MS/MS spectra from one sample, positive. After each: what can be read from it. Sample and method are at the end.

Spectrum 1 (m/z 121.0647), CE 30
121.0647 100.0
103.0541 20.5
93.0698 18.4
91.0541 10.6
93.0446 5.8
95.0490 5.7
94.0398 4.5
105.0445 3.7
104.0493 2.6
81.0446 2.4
Ion formula C8H9O+; adduct and structure open.
Peaks:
  91.0541: C7H7+
  93.0698: C7H9+
  95.0490: C6H7O+
  103.0541: C8H7+
  121.0647: C8H9O+ precursor

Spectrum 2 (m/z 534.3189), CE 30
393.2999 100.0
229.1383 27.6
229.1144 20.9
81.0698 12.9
Ion formula C26H49NO8P+; adduct and structure open.
Peaks:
  81.0698: C6H9+
  393.2999: C24H41O4+

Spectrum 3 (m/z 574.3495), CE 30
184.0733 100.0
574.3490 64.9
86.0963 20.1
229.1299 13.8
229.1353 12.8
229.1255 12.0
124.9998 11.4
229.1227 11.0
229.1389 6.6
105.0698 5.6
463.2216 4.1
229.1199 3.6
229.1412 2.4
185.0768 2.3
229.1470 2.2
Best ion formula, uncertain: C29H53NO8P+.
Peaks:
  86.0963: C5H12N+
  105.0698: C8H9+
  124.9998: C2H6O4P+
  184.0733: C5H15NO4P+
  574.3490: C29H53NO8P+ precursor
